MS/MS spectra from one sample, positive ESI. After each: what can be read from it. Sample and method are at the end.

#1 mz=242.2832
MAJOR (above 20% of base peak)	242.2841 [C16H36N+ precursor]
MODERATE (5-20%)	57.0693 [C4H9+]	71.0855 [C5H11+]	85.1025 [C6H13+]	184.8868
MINOR (below 5%)	83.0838 [C6H11+]	86.1024	99.1140	107.9651	121.0629
Annotation: The ion is C16H36N+. Class: Organonitrogen compounds. RT = 2.7 min

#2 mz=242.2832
MAJOR (above 20% of base peak)	57.0702 [C4H9+]	71.0846 [C5H11+]	85.1021 [C6H13+]
MODERATE (5-20%)	58.0737	86.1023	105.0311	109.1022	138.0546
MINOR (below 5%)	125.0655	181.0837
Annotation: The ion is C16H36N+. Class: Organonitrogen compounds. RT = 2.7 min

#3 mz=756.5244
MAJOR (above 20% of base peak)	671.4492 [C40H63O8+]	689.4637 [C40H65O9+]	756.5262 [C41H74NO11+ precursor]
MODERATE (5-20%)	185.1132	335.2180 [C20H31O4+]	672.4518	690.4608 [C39H64NO9+]	707.4709 [C40H67O10+]
MINOR (below 5%)	95.0834	135.0763	149.0979	207.1324	247.2040 [C17H27O+]	265.1788 [C16H25O3+]	291.1971	295.1835	297.1762	350.2436	389.2647 [C24H37O4+]	407.2757	408.2784	429.2879	435.2964	447.3032	461.3305	461.3579 [C29H49O4+]	463.3147	464.3073	497.3423 [C28H49O7+]	587.4147 [C32H59O9+]	653.4330 [C40H61O7+]	673.4438 [C36H65O11+]	691.4620	708.4808	709.4660	738.0895
Annotation: The ion is C41H74NO11+. RT = 3.1 min

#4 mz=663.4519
MAJOR (above 20% of base peak)	495.2652 [C30H40O4P+]	551.3309 [C34H48O4P+]	607.3932 [C38H56O4P+]	608.3939	663.4552 [C42H64O4P+ precursor]
MODERATE (5-20%)	439.1961	496.2658	552.3274	609.3964
MINOR (below 5%)	65.0364	327.0755 [C18H16O4P+]	440.2162	553.3259
Annotation: [M+H]+, C42H63O4P, CC(C)(C)c1ccc(OP(=O)(Oc2ccc(C(C)(C)C)cc2C(C)(C)C)Oc2ccc(C(C)(C)C)cc2C(C)(C)C)c(C(C)(C)C)c1, Tris(2,4-di-tert-butylphenyl)phosphate [level 2]. Compound class: Organic acids and derivatives > Organic phosphoric acids and derivatives. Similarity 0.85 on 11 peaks. RT = 3.8 min

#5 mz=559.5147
MAJOR (above 20% of base peak)	559.5162 [C34H68N2NaO2+ precursor]
MODERATE (5-20%)	59.0493 [C3H7O+]
MINOR (below 5%)	167.0627	281.2891	282.2796 [C18H36NO+]	423.3890	435.3112	494.5266 [C33H68NO+]	515.3061
Annotation: Ion C34H68N2NaO2+, likely [M+Na]+ of C34H68N2O2; structure open. This ion alone may not settle the call. RT = 3.8 min

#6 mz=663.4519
MAJOR (above 20% of base peak)	495.2598	495.2772	496.2671	551.3279 [C34H48O4P+]	552.3360	607.3866 [C38H56O4P+]	608.3932	663.4538 [C42H64O4P+ precursor]
MODERATE (5-20%)	439.1999 [C26H32O4P+]	488.8493	609.3932
MINOR (below 5%)	204.1239	311.2948	440.2111	480.8863	496.4164	551.8995	553.3252	554.3275	607.5634	608.2795	608.5883	609.1155	610.1744	610.3878
Annotation: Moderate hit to Tris(2,4-di-tert-butylphenyl)phosphate, CC(C)(C)c1ccc(OP(=O)(Oc2ccc(C(C)(C)C)cc2C(C)(C)C)Oc2ccc(C(C)(C)C)cc2C(C)(C)C)c(C(C)(C)C)c1; C42H63O4P as [M+H]+. The formula is firmer than the structure. (Organic acids and derivatives / Organic phosphoric acids and derivatives). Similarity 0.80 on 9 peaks. RT = 3.8 min

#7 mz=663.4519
MAJOR (above 20% of base peak)	57.0700	439.2005 [C26H32O4P+]	495.2652 [C30H40O4P+]	496.2706	551.3281 [C34H48O4P+]	552.3279
MODERATE (5-20%)	311.2942	327.0732	327.0938	383.1381 [C22H24O4P+]	440.2078	497.2722	553.3451	607.3871 [C38H56O4P+]	608.3971
MINOR (below 5%)	161.1279	309.2793	346.1785	363.1731	374.2139	384.1435	609.3982
Annotation: [M+H]+ of C42H63O4P. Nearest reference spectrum Tris(2,4-di-tert-butylphenyl)phosphate, CC(C)(C)c1ccc(OP(=O)(Oc2ccc(C(C)(C)C)cc2C(C)(C)C)Oc2ccc(C(C)(C)C)cc2C(C)(C)C)c(C(C)(C)C)c1; the fit is partial, so an isomer is as likely. Compound class: Organic acids and derivatives > Organic phosphoric acids and derivatives. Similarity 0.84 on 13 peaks. RT = 3.8 min

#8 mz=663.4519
MAJOR (above 20% of base peak)	663.4534 [C42H64O4P+ precursor]
MODERATE (5-20%)	607.3891 [C38H56O4P+]
MINOR (below 5%)	191.9681	270.2939	345.1539	354.2345	401.2203 [C24H34O3P+]	422.4868	439.2090	495.2675 [C30H40O4P+]	551.3260 [C34H48O4P+]	552.3335	608.4013	609.3898	660.1276	660.2137
Annotation: Ion C42H64O4P+, likely [M+H]+ of C42H63O4P; structure open. RT = 3.9 min.
Ranked candidates for C42H63O4P [M+H]+: 0.36 Tris(2,4-di-tert-butylphenyl)phosphate, CC(C)(C)c1ccc(OP(=O)(Oc2ccc(C(C)(C)C)cc2C(C)(C)C)Oc2ccc(C(C)(C)C)cc2C(C)(C)C)c(C(C)(C)C)c1; 0.07 tris(2,6-ditert-butylphenyl) phosphate, CC(C)(C)c1cccc(C(C)(C)C)c1OP(=O)(Oc1c(C(C)(C)C)cccc1C(C)(C)C)Oc1c(C(C)(C)C)cccc1C(C)(C)C; 0.05 tris(2,5-ditert-butylphenyl) phosphate, CC(C)(C)c1ccc(C(C)(C)C)c(OP(=O)(Oc2cc(C(C)(C)C)ccc2C(C)(C)C)Oc2cc(C(C)(C)C)ccc2C(C)(C)C)c1; 0.04 CC(C)(C)c1cc(OP(=O)(Oc2ccc(C(C)(C)C)cc2C(C)(C)C)Oc2ccc(C(C)(C)C)cc2C(C)(C)C)cc(C(C)(C)C)c1; 0.48 not listed

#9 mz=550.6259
MAJOR (above 20% of base peak)	57.0687 [C4H9+]	71.0837 [C5H11+]	550.6265 [C38H80N+ precursor]
MODERATE (5-20%)	85.0985	107.9675	169.9935	298.3533	310.8637
MINOR (below 5%)	80.9446	198.0172	296.2296	296.3429	296.3706	297.3318	299.3483	383.1286	423.3894	465.2578	548.4438
Annotation: The ion is C38H80N+. Class: Organonitrogen compounds. RT = 4.0 min

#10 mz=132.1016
MAJOR (above 20% of base peak)	58.0653 [C3H8N+]	59.0740	73.0276 [C3H5O2+]
MODERATE (5-20%)	54.0407	60.0799	61.9270	91.0576
Annotation: The ion is C6H14NO2+. Class: Organonitrogen compounds. RT = 4.0 min.
Ranked candidates for C6H13NO2 [M+H]+: 0.52 Beta-alanine betaine, C[N+](C)(C)CCC(=O)[O-]; 0.48 not listed

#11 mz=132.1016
MAJOR (above 20% of base peak)	58.0646 [C3H8N+]	59.0726	60.0809 [C3H10N+]	73.0289 [C3H5O2+]	132.1038
MODERATE (5-20%)	77.0361	92.9009	107.0463
MINOR (below 5%)	59.9300	74.0304	79.9399	119.0832
Annotation: The ion is C6H14NO2+. Class: Organonitrogen compounds. RT = 4.0 min.
Ranked candidates for C6H13NO2 [M+H]+: 0.53 Beta-alanine betaine, C[N+](C)(C)CCC(=O)[O-]; 0.47 not listed

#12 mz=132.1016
MAJOR (above 20% of base peak)	58.0653 [C3H8N+]	59.0734	60.0799 [C3H10N+]	132.1026 [C6H14NO2+ precursor]
MODERATE (5-20%)	73.0292 [C3H5O2+]	77.0397	79.9409	90.0443	90.9135
MINOR (below 5%)	79.0522	92.0571	103.0246	106.0654	116.0696
Annotation: The ion is C6H14NO2+. Class: Organonitrogen compounds. RT = 4.5 min.
Ranked candidates for C6H13NO2 [M+H]+: 0.52 Beta-alanine betaine, C[N+](C)(C)CCC(=O)[O-]; 0.48 not listed

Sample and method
Species: Antarctic bacteria
Instrument: Agilent QTOF
Study: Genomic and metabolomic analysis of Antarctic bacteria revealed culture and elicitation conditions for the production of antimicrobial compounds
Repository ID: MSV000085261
